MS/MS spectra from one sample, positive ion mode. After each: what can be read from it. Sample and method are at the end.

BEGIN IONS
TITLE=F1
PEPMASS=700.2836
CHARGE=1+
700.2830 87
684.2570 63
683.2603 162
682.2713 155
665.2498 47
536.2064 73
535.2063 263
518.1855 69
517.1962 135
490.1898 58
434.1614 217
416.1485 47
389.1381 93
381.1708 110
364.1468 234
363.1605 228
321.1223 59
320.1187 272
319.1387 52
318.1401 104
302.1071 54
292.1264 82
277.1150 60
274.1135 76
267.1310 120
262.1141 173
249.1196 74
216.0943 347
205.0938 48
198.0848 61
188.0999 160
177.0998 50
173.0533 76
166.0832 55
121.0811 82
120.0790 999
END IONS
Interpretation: Formula C40H35F2N7O3 ([M+H]+), rings plus double bonds: 26. No structure assigned. Observed at 3.7 min.
Assigned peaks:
- 700.2830: C40H36F2N7O3+ precursor
- 683.2603: C40H33F2N6O3+ (NH3 lost)
- 682.2713: C40H34F2N7O2+ (H2O lost)
- 665.2498: C40H31F2N6O2+ (H2O + NH3 lost)
- 274.1135: C15H14F2N3+
- 267.1310: C14H17F2N2O+
- 262.1141: C14H14F2N3+
- 249.1196: C14H15F2N2+
- 188.0999: C8H12F2N3+

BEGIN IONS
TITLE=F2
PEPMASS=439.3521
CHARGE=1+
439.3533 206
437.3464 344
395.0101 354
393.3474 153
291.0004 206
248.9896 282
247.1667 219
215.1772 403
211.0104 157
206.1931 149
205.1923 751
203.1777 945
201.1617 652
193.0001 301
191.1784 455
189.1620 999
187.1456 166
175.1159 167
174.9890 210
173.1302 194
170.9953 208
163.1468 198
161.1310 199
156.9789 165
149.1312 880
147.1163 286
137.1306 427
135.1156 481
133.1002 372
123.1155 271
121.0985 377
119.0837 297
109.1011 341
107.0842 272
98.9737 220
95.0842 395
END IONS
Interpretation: Ion formula C30H47O2+; adduct and structure open. Class: Prenol lipids. Confidence 0.99. Observed at 6.3 min.
Assigned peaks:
- 393.3474: C29H45+ (CH2O2 lost)
- 247.1667: C16H23O2+
- 215.1772: C16H23+
- 203.1777: C15H23+
- 201.1617: C15H21+
- 191.1784: C14H23+
- 189.1620: C14H21+
- 163.1468: C12H19+
- 161.1310: C12H17+
- 149.1312: C11H17+
- 147.1163: C11H15+
- 135.1156: C10H15+
- 133.1002: C10H13+
- 123.1155: C9H15+
- 109.1011: C8H13+
- 107.0842: C8H11+
- 95.0842: C7H11+
Possible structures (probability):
- 0.12 Katonic acid, CC1(C(=O)O)CCC2(C)CCC3(C)C(=CCC4C5(C)CCC(O)C(C)(C)C5CCC43C)C2C1 as [M+H-H2O]+
- 0.08 Betulinic Acid, C=C(C)C1CCC2(C(=O)O)CCC3(C)C(CCC4C5(C)CCC(O)C(C)(C)C5CCC43C)C12 as [M+H-H2O]+
- 0.08 Oleanolic acid, CC1(C)CCC2(C(=O)O)CCC3(C)C(=CCC4C5(C)CCC(O)C(C)(C)C5CCC43C)C2C1 as [M+H-H2O]+
- 0.05 Ursolic acid, CC1CCC2(C(=O)O)CCC3(C)C(=CCC4C5(C)CCC(O)C(C)(C)C5CCC43C)C2C1C as [M+H-H2O]+
- 0.03 CC1(C)CCC2(C(=O)O)CCC3(C)C(CC=C4C5(C)CC=CC(C)(C)C5CCC43C)C2C1 as [M+H]+
- 0.64 not listed

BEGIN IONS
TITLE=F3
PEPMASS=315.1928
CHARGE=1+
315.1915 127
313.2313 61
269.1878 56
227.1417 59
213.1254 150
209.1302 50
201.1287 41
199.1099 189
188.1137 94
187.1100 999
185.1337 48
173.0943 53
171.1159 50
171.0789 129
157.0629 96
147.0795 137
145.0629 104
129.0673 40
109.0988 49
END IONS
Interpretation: Neutral formula C20H26O3 ([M+H]+); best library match 1,4a-dimethyl-9-oxo-7-propan-2-yl-3,4,10,10a-tetrahydro-2H-phenanthrene-1-carboxylic acid, SMILES CC(C)c1ccc2c(c1)C(=O)CC1C(C)(C(=O)O)CCCC21C. Class: Lipids and lipid-like molecules > Prenol lipids. Observed at 6.6 min.
Assigned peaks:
- 315.1915: C20H27O3+ precursor
- 269.1878: C19H25O+ (CH2O2 lost)
- 227.1417: C16H19O+ (C4H8O2 lost)
- 213.1254: C15H17O+
- 209.1302: C16H17+
- 199.1099: C14H15O+
- 187.1100: C13H15O+
- 173.0943: C12H13O+
- 171.1159: C13H15+
- 171.0789: C12H11O+
- 147.0795: C10H11O+

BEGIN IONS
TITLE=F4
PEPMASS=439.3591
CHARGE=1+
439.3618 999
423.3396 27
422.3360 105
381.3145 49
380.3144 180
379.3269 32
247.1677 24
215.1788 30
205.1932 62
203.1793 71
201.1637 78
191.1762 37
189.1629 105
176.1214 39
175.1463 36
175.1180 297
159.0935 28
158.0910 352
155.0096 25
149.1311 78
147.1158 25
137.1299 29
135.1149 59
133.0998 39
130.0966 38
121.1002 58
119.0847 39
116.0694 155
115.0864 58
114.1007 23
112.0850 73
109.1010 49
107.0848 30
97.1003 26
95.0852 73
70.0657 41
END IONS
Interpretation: Ion C24H47N4O3+, likely [M+H]+ of C24H46N4O3; structure open. Class: Carboxylic acids and derivatives. Confidence 0.95. Observed at 6.7 min.
Assigned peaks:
- 439.3618: C24H47N4O3+ precursor
- 422.3360: C24H44N3O3+ (NH3 lost)
- 380.3144: C23H42NO3+ (CH5N3 lost)
- 215.1788: C16H23+
- 205.1932: C15H25+
- 203.1793: C15H23+
- 201.1637: C15H21+
- 191.1762: C9H23N2O2+
- 189.1629: C14H21+
- 175.1463: C13H19+
- 175.1180: C6H15N4O2+
- 158.0910: C6H12N3O2+
- 149.1311: C11H17+
- 147.1158: C11H15+
- 133.0998: C10H13+
- 130.0966: C5H12N3O+
- 121.1002: C9H13+
- 119.0847: C9H11+
- 116.0694: C5H10NO2+
- 115.0864: C5H11N2O+
- 109.1010: C8H13+
- 107.0848: C8H11+
- 97.1003: C7H13+
- 95.0852: C7H11+
- 70.0657: C4H8N+

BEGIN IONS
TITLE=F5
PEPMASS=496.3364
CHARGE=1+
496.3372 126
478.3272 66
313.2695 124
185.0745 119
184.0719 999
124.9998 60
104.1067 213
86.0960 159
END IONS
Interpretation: [M+H]+ of LPC 16:0, C24H50NO7P (rule-based lipid annotation). Observed at 6.8 min.
Assigned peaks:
- 496.3372: C24H51NO7P+ precursor
- 478.3272: C24H49NO6P+ (H2O lost)
- 184.0719: C5H15NO4P+
- 124.9998: C2H6O4P+
- 104.1067: C5H14NO+
- 86.0960: C5H12N+

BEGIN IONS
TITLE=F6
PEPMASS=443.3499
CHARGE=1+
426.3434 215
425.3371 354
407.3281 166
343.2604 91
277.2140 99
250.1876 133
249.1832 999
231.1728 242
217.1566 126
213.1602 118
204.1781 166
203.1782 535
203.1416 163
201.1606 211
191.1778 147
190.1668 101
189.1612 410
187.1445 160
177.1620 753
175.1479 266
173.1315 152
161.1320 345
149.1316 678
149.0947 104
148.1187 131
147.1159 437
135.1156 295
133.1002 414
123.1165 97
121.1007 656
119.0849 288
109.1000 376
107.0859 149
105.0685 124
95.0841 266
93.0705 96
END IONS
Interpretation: Ion C29H47O3+, likely [M+H]+ of C29H46O3; structure open. Confidence 0.89. Observed at 6.8 min.
Assigned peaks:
- 425.3371: C29H45O2+ (H2O lost)
- 407.3281: C29H43O+ (2 H2O lost)
- 343.2604: C23H35O2+
- 277.2140: C18H29O2+
- 249.1832: C16H25O2+
- 231.1728: C16H23O+
- 217.1566: C15H21O+
- 203.1782: C15H23+
- 203.1416: C14H19O+
- 191.1778: C14H23+
- 177.1620: C13H21+
- 175.1479: C13H19+
- 173.1315: C13H17+
- 161.1320: C12H17+
- 149.1316: C11H17+
- 149.0947: C10H13O+
- 147.1159: C11H15+
- 135.1156: C10H15+
- 133.1002: C10H13+
- 123.1165: C9H15+
- 121.1007: C9H13+
- 119.0849: C9H11+
- 109.1000: C8H13+
- 107.0859: C8H11+
- 105.0685: C8H9+
- 95.0841: C7H11+
- 93.0705: C7H9+

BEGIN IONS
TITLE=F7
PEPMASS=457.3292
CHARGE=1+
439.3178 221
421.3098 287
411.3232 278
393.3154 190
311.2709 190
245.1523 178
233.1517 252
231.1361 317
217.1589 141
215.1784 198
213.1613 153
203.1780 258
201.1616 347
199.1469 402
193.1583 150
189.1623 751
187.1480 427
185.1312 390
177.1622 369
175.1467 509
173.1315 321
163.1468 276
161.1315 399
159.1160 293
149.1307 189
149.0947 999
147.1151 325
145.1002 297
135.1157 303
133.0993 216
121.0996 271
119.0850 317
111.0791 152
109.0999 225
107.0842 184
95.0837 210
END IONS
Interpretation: Ion C29H45O4+, likely [M+H]+ of C29H44O4; structure open. Confidence 0.84. Observed at 6.8 min.
Assigned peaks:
- 439.3178: C29H43O3+ (H2O lost)
- 421.3098: C29H41O2+ (2 H2O lost)
- 411.3232: C28H43O2+ (CH2O2 lost)
- 393.3154: C28H41O+ (CH2O2 + H2O lost)
- 311.2709: C23H35+
- 245.1523: C16H21O2+
- 233.1517: C15H21O2+
- 231.1361: C15H19O2+
- 217.1589: C15H21O+
- 215.1784: C16H23+
- 203.1780: C15H23+
- 201.1616: C15H21+
- 199.1469: C15H19+
- 193.1583: C13H21O+
- 189.1623: C14H21+
- 187.1480: C14H19+
- 185.1312: C14H17+
- 177.1622: C13H21+
- 175.1467: C13H19+
- 173.1315: C13H17+
- 163.1468: C12H19+
- 161.1315: C12H17+
- 159.1160: C12H15+
- 149.1307: C11H17+
- 149.0947: C10H13O+
- 147.1151: C11H15+
- 145.1002: C11H13+
- 135.1157: C10H15+
- 121.0996: C9H13+
- 119.0850: C9H11+
- 111.0791: C7H11O+
- 109.0999: C8H13+
- 107.0842: C8H11+
Possible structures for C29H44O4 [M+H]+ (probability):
- 0.09 30-Norhederagenin, C=C1CCC2(C(=O)O)CCC3(C)C(=CCC4C5(C)CCC(O)C(C)(CO)C5CCC43C)C2C1
- 0.04 CC(C)=CCCC1=C2C(CC3(C)C2CC(O)C2C4(C)CCC(O)C(C)C4CCC23C)OC1=O
- 0.87 not listed

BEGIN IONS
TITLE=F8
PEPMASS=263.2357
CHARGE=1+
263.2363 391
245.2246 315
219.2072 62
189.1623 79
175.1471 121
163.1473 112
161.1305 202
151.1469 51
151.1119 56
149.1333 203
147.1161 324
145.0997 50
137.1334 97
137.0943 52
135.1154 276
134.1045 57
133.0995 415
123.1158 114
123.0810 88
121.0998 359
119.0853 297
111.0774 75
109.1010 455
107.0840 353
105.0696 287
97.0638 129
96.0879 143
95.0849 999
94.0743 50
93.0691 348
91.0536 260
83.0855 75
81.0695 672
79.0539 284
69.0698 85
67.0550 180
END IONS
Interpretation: Ion formula C18H31O+; adduct and structure open. Class: Fatty Acyls. Confidence 1.00. Observed at 6.9 min.
Assigned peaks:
- 263.2363: C18H31O+ precursor
- 245.2246: C18H29+ (H2O lost)
- 189.1623: C14H21+ (C4H10O lost)
- 175.1471: C13H19+ (C5H12O lost)
- 163.1473: C12H19+
- 151.1469: C11H19+
- 151.1119: C10H15O+
- 149.1333: C11H17+
- 147.1161: C11H15+
- 137.1334: C10H17+
- 135.1154: C10H15+
- 133.0995: C10H13+
- 123.1158: C9H15+
- 123.0810: C8H11O+
- 121.0998: C9H13+
- 119.0853: C9H11+
- 109.1010: C8H13+
- 107.0840: C8H11+
- 105.0696: C8H9+
- 97.0638: C6H9O+
- 95.0849: C7H11+
- 93.0691: C7H9+
- 91.0536: C7H7+
- 83.0855: C6H11+
- 81.0695: C6H9+
- 79.0539: C6H7+
- 69.0698: C5H9+
- 67.0550: C5H7+

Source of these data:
Species: Mus musculus
Mass spectrometer: maXis
Study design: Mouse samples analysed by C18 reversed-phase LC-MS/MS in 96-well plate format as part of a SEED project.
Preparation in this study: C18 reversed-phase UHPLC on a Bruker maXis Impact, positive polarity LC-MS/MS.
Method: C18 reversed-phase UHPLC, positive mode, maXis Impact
Data set: SEED - select analysis files
